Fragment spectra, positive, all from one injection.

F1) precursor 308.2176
- > 50 %: 72.0810 [C4H10N+],84.0809 [C5H10N+],112.1120 [C7H14N+],129.1386 [C7H17N2+],308.2178 [C13H30N3O5+ precursor]
- 15–50 %: 98.0965 [C6H12N+],128.0705 [C6H10NO2+],130.0861 [C6H12NO2+],146.1651 [C7H20N3+],185.1287,198.1120 [C10H16NO3+],216.1230 [C10H18NO4+ (loss of C3H12N2O)],225.1237,234.1334 [C10H20NO5+ (loss of C3H10N2)],272.1967 [C13H26N3O3+ (loss of 2 H2O)],273.1444
- ≤ 15 %: 70.0654 [C4H8N+],290.2079 [C13H28N3O4+ (loss of H2O)]
Best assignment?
Ion C13H30N3O5+, likely [M+H]+ of C13H29N3O5; structure open. Confidence 0.91. Eluted at 14 s.

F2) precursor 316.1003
- > 50 %: 316.1007 [C11H19NNaO8+ precursor]
- 15–50 %: 226.0689 [C8H13NNaO5+ (loss of C3H6O3)],244.0792 [C8H15NNaO6+ (loss of C3H4O2)]
- ≤ 15 %: 70.0655,83.0106 [C2H4NaO2+],84.0807,86.0963,113.0208 [C3H6NaO3+],116.0706,129.1023,143.0315 [C4H8NaO4+],148.0369 [C6H7NNaO2+],154.0844,187.0895,196.0946,208.0586 [C8H11NNaO4+],214.9636,298.0893 [C11H17NNaO7+ (loss of H2O)]
Which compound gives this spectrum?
Level 3: C11H19NO8 | [M+Na]+ | N-Acetylmuramic Acid or isomer | C1(O)OC(CO)C(O)C(OC(C)C(=O)O)C1NC(C)=O. Eluted at 22 s.

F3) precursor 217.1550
- > 50 %: 84.0809 [C5H10N+],129.1021 [C6H13N2O+ (loss of C4H8O2)]
- 15–50 %: 70.0654 [C4H8N+],72.0810 [C4H10N+],116.0707 [C5H10NO2+],130.0862 [C6H12NO2+ (loss of C4H9NO)],147.1128 [C6H15N2O2+ (loss of C4H6O)],154.1219 [C9H16NO+ (loss of CH5NO2)],200.1280 [C10H18NO3+ (loss of NH3)],217.1544 [C10H21N2O3+ precursor]
- ≤ 15 %: 74.0604 [C3H8NO+],86.0966 [C5H12N+],95.0602,98.0965,114.0374,128.1069,174.1029,199.1789
What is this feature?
[M+H]+ of C10H20N2O3. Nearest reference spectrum Lys-C4:0, C(CN)CCC(NC(=O)CCC)C(=O)O; the fit is partial, so an isomer is as likely. The isomer C4:0 N-Acyl Lysine (CCCC(=O)NCCCCC(N)C(=O)O) fits about as well. Eluted at 25 s.

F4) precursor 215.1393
- > 50 %: 72.0811 [C4H10N+],116.0707 [C5H10NO2+ (loss of C5H9NO)],215.1394 [C10H19N2O3+ precursor]
- 15–50 %: 70.0655 [C4H8N+],84.0809 [C5H10N+],86.0966 [C5H12N+]
- ≤ 15 %: 55.0546 [C4H7+],74.0606 [C3H8NO+],84.0446 [C4H6NO+],84.9598,112.1121,126.0913,128.1066,133.0766,170.0813 [C8H12NO3+ (loss of C2H7N)],197.0913,198.0768,198.1255
Best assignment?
Tentative: Valylproline (C10H18N2O3, [M+H]+), O=C(O)C1CCCN1C(=O)C(N)C(C)C, or a close isomer. Eluted at 25 s.

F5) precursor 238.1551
- > 50 %: 58.0656 [C3H8N+]
- 15–50 %: 72.0811 [C4H10N+],84.0809 [C5H10N+],101.1073 [C5H13N2+],136.0760 [C8H10NO+],150.0552 [C8H8NO2+ (loss of C4H12N2)],176.0704,221.1280 [C12H17N2O2+ (loss of NH3)],238.1552 [C12H20N3O2+ precursor]
- ≤ 15 %: 70.0655 [C4H8N+],130.0861 [C6H12NO2+],132.0805 [C9H10N+],139.0870 [C7H11N2O+ (loss of C5H9NO)],148.1120 [C10H14N+ (loss of C2H6N2O2)],175.1227 [C11H15N2+ (loss of CH5NO2)],182.0812,211.1435 [C11H19N2O2+ (loss of HCN)],224.0899
What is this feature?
Composition C12H20N3O2+; not identified further. Confidence 0.95. Eluted at 25 s.

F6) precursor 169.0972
- > 50 %: 169.0971 [C8H13N2O2+ precursor]
- 15–50 %: 133.0759 [C8H9N2+ (loss of 2 H2O)],139.0865 [C7H11N2O+ (loss of CH2O)],151.0865 [C8H11N2O+ (loss of H2O)]
- ≤ 15 %: 70.0654 [C4H8N+ (loss of C4H5NO2)],96.0442 [C5H6NO+ (loss of C3H7NO)],98.0599,121.0762 [C7H9N2+ (loss of CH4O2)],123.0552 [C6H7N2O+ (loss of C2H6O)],126.0548,128.9508,138.0548 [C7H8NO2+ (loss of CH5N)],140.0340,146.9612,146.9731,152.0700,152.0900,164.9843
Annotation?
Ion C8H13N2O2+, likely [M+H]+ of C8H12N2O2; structure open. Confidence 0.80. Eluted at 29 s.
Chance of each structure for C8H12N2O2 [M+H]+: 23% 2-[5-(2-hydroxyethyl)pyrazin-2-yl]ethanol, OCCc1cnc(CCO)cn1 | 19% 2-[3-(2-hydroxyethyl)pyrazin-2-yl]ethanol, OCCc1nccnc1CCO | 58% something else

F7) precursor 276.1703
- > 50 %: 259.1439 [C15H19N2O2+ (loss of NH3)],276.1697 [C15H22N3O2+ precursor]
- 15–50 %: 84.0808 [C5H10N+],91.0541 [C7H7+],120.0806 [C8H10N+],175.0865 [C10H11N2O+],231.1489 [C14H19N2O+ (loss of CH3NO)]
- ≤ 15 %: 72.9138,86.0964 [C5H12N+],93.9710,112.0756 [C6H10NO+],129.1020 [C6H13N2O+],130.0660,138.0548,186.1280 [C13H16N+ (loss of C2H6N2O2)],203.0814,217.0151,260.1476
What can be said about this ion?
Composition C15H22N3O2+; not identified further. Confidence 1.00. Eluted at 36 s.
Chance of each structure for C15H21N3O2 [M+H]+: 41% 3-(4-aminobutyl)-6-benzylpiperazine-2,5-dione, NCCCCC1NC(=O)C(Cc2ccccc2)NC1=O | 59% something else

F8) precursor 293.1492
- > 50 %: 144.0807 [C10H10N+]
- 15–50 %: 185.1076 [C12H13N2+]
- ≤ 15 %: 145.0841,217.0430,246.1114 [C14H16NO3+ (loss of CH5NO)],258.1122 [C15H16NO3+ (loss of H2O + NH3)],266.2747,275.1379 [C15H19N2O3+ (loss of H2O)],293.1487 [C15H21N2O4+ precursor]
What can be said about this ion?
Ion C15H21N2O4+, likely [M+H]+ of C15H20N2O4; structure open. Confidence 0.81. Eluted at 100 s.
Chance of each structure for C15H20N2O4 [M+H]+: 8% 2-[2-(1H-indol-3-yl)ethylamino]oxane-3,4,5-triol, OC1COC(NCCc2c[nH]c3ccccc23)C(O)C1O | 8% OCC(O)C(O)C(O)C1NCCc2c1[nH]c1ccccc21 (in silico) | 84% something else

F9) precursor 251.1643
- > 50 %: 251.1639 [C15H23O3+ precursor]
- 15–50 %: 81.0699 [C6H9+],95.0855 [C7H11+],105.0699 [C8H9+],107.0856 [C8H11+],109.0649 [C7H9O+],191.1424 [C13H19O+ (loss of C2H4O2)],207.1389 [C13H19O2+ (loss of C2H4O)],233.1542 [C15H21O2+ (loss of H2O)]
- ≤ 15 %: 93.0699 [C7H9+],121.0645 [C8H9O+],121.1009 [C9H13+],133.1011 [C10H13+],135.0808 [C9H11O+],145.1013 [C11H13+],147.1163 [C11H15+],173.1327 [C13H17+ (loss of C2H6O3)],187.1470 [C14H19+ (loss of CH2O2 + H2O)]
Annotation?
Composition C15H23O3+; not identified further. Confidence 1.00. Eluted at 140 s.

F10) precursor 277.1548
- > 50 %: 136.0756 [C8H10NO+]
- 15–50 %: 86.0965 [C5H12N+],107.0492 [C7H7O+],277.1544 [C15H21N2O3+ precursor]
- ≤ 15 %: 89.9475,171.1131 [C8H15N2O2+],232.1330 [C14H18NO2+ (loss of CH3NO)],249.1598 [C14H21N2O2+ (loss of CO)],254.0394,260.0926,273.7820
Annotation?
Cyclo(Tyr-Leu), C15H20N2O3, [M+H]+, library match (level 2). SMILES CC(C)CC1NC(=O)C(Cc2ccc(O)cc2)NC1=O No standard was run, so an isomer is possible. Eluted at 143 s.

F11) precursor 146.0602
- > 50 %: 146.0600 [C9H8NO+ precursor]
- ≤ 15 %: 91.0543 [C7H7+ (loss of C2HNO)],97.0076,118.0650 [C8H8N+ (loss of CO)],122.0192,123.9645,124.0149,128.0495 [C9H6N+ (loss of H2O)],128.9507
Best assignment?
Composition C9H8NO+; not identified further. Possibly formed in the source. Confidence 0.98. Eluted at 146 s.

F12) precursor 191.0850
- > 50 %: 103.0212 [C4H7OS+ (loss of C3H8N2O)],114.0549 [C5H8NO2+ (loss of C2H7NS)],120.0479 [C4H10NOS+ (loss of C3H5NO)]
- 15–50 %: 72.0446 [C3H6NO+],102.0373 [C4H8NS+ (loss of C3H7NO2)],114.0373 [C5H8NS+ (loss of C2H7NO2)],132.0478 [C5H10NOS+ (loss of C2H5NO)],146.0601,149.0746 [C5H13N2OS+ (loss of C2H2O)],191.0851 [C7H15N2O2S+ precursor]
- ≤ 15 %: 78.0373 [C2H8NS+],130.0945,131.0635 [C5H11N2S+ (loss of C2H4O2)],131.0858,133.0643,170.8176,174.0573 [C7H12NO2S+ (loss of NH3)],180.0814
What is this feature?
Ion C7H15N2O2S+, likely [M+H]+ of C7H14N2O2S; structure open. Confidence 0.89. Eluted at 147 s.
Chance of each structure for C7H14N2O2S [M+H]+: 38% S-[2-(3-aminopropanoylamino)ethyl] ethanethioate, CC(=O)SCCNC(=O)CCN | 4% CC(=O)NCCC(=O)SCCN (in silico) | 58% something else

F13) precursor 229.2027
- > 50 %: 155.1181 [C8H15N2O+ (loss of C3H10N2)],229.2024 [C11H25N4O+ precursor]
- ≤ 15 %: 51.0806,58.9538,70.0656 [C4H8N+],72.0812 [C4H10N+],86.0965 [C5H12N+],100.1188,112.1122 [C7H14N+],113.0714 [C5H9N2O+],212.1760 [C11H22N3O+ (loss of NH3)]
Which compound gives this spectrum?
Ion C11H25N4O+, likely [M+H]+ of C11H24N4O; structure open. Confidence 0.90. Eluted at 149 s.
Chance of each structure for C11H24N4O [M+H]+: 15% NCCCNCCCCN1CCCNC1=O (in silico) | 3% N-(3-aminopropyl)-N'-(3-isocyanatopropyl)butane-1,4-diamine, NCCCNCCCCNCCCN=C=O | 82% something else

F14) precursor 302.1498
- > 50 %: 159.0919 [C10H11N2+],285.1222 [C16H17N2O3+ (loss of NH3)]
- 15–50 %: 70.0654 [C4H8N+],114.0549 [C5H8NO2+],116.0707 [C5H10NO2+],170.0602 [C11H8NO+]
- ≤ 15 %: 52.9465,79.9851,125.0024,130.0643 [C9H8N+],132.0805 [C9H10N+],134.1070,144.0812 [C10H10N+]
Which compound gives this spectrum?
[M+H]+ of C16H19N3O3: trp-pro, NC(Cc1c[nH]c2ccccc12)C(=O)N1CCCC1C(=O)O, or an isomer much like it. Confidence 0.92. Eluted at 151 s.
Chance of each structure for C16H19N3O3 [M+H]+: 92% trp-pro, NC(Cc1c[nH]c2ccccc12)C(=O)N1CCCC1C(=O)O | 8% something else

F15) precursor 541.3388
- > 50 %: 191.0701 [C11H11O3+]
- 15–50 %: 112.1120 [C7H14N+],129.1384 [C7H17N2+],248.1276 [C14H18NO3+],541.3374 [C30H45N4O5+ precursor]
- ≤ 15 %: 84.0808 [C5H10N+],98.0964 [C6H12N+],151.0750 [C9H11O2+],155.1173 [C8H15N2O+],192.0733,206.1171,303.1703,319.2013,362.2463,377.2531 [C20H33N4O3+]
Annotation?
Ion C30H45N4O5+, likely [M+H]+ of C30H44N4O5; structure open. Confidence 0.90. Eluted at 152 s.

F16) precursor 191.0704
- > 50 %: 163.0755 [C10H11O2+ (loss of CO)],191.0700 [C11H11O3+ precursor]
- 15–50 %: 148.0519 [C9H8O2+•]
- ≤ 15 %: 66.0537,103.0543 [C8H7+ (loss of C3H4O3)],131.0854,132.0566,133.0648 [C9H9O+ (loss of C2H2O2)],145.1014,146.0598,149.0954,160.0519,176.0467 [C10H8O3+•]
Annotation?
Composition C11H11O3+; not identified further. Confidence 1.00. Eluted at 152 s.

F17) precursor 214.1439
- > 50 %: 196.1330 [C11H18NO2+ (loss of H2O)],214.1438 [C11H20NO3+ precursor]
- ≤ 15 %: 70.0654 [C4H8N+],72.0812 [C4H10N+],84.9598,86.0963 [C5H12N+],97.1077,99.9710,107.0858,124.1120 [C8H14N+ (loss of C3H6O3)],158.9273,168.1387,176.9378,197.1362,203.2479
Which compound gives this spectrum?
Composition C11H20NO3+; not identified further. Confidence 0.99. Eluted at 155 s.

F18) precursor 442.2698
- > 50 %: 206.1174 [C12H16NO2+]
- 15–50 %: 72.0810 [C4H10N+],107.0490 [C7H7O+],205.1331 [C12H17N2O+],442.2693 [C25H36N3O4+ precursor]
- ≤ 15 %: 112.1120 [C7H14N+],149.0597 [C9H9O2+],207.1206,220.1337 [C13H18NO2+],223.1438 [C12H19N2O2+],276.2068 [C16H26N3O+],277.1899 [C16H25N2O2+],294.2178 [C16H28N3O2+],425.2434 [C25H33N2O4+ (loss of NH3)]
What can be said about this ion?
Ion C25H36N3O4+, likely [M+H]+ of C25H35N3O4; structure open. Confidence 0.97. Eluted at 167 s.
Chance of each structure for C25H35N3O4 [M+H]+: 17% NCCCCN(CCCNC(=O)CCc1ccc(O)cc1)C(=O)CCc1ccc(O)cc1 (in silico) | 3% O=C(CCc1ccc(O)cc1)NCCCCNCCCNC(=O)CCc1ccc(O)cc1 (in silico) | 80% something else

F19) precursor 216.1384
- > 50 %: 201.1146 [C13H15NO+•],216.1383 [C14H18NO+ precursor]
- 15–50 %: 157.0261
- ≤ 15 %: 80.9481,88.9383,96.9413,166.8851,186.0903 [C12H12NO+ (loss of C2H6)]
What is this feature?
Composition C14H18NO+; not identified further. Confidence 0.93. Eluted at 188 s.
Chance of each structure for C14H17NO [M+H]+: 10% Cc1cc2c(c3c1CC(=O)N3)C(C)CC2C | 90% something else

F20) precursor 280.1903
- > 50 %: 280.1902 [C16H26NO3+ precursor]
- 15–50 %: 262.1798 [C16H24NO2+ (loss of H2O)]
- ≤ 15 %: 82.9450,131.9834,167.8228,179.8912
Annotation?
Composition C16H26NO3+; not identified further. Confidence 0.95. Eluted at 208 s.
Chance of each structure for C16H25NO3 [M+H]+: 11% CC1CC(O)C23CCCN4CCCC42C(=O)CC3C1O | 6% CC1CC(O)C2(CCCN3CCCC32)C2CC(=O)OC12 | 5% Serratezomine A, CC1CC2OC(=O)CC(C1O)C21CCCN2CCCC21 | 78% something else

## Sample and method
Source: Rattus norvegicus
Instrument: Q Exactive
Sample metadata: extract: 50% MeOH; material: cecum; setting: site MI; method: C18 reverse phase, positive mode, Q Exactive
Study: CMI - SEED - Cecum Metabolomics
Repository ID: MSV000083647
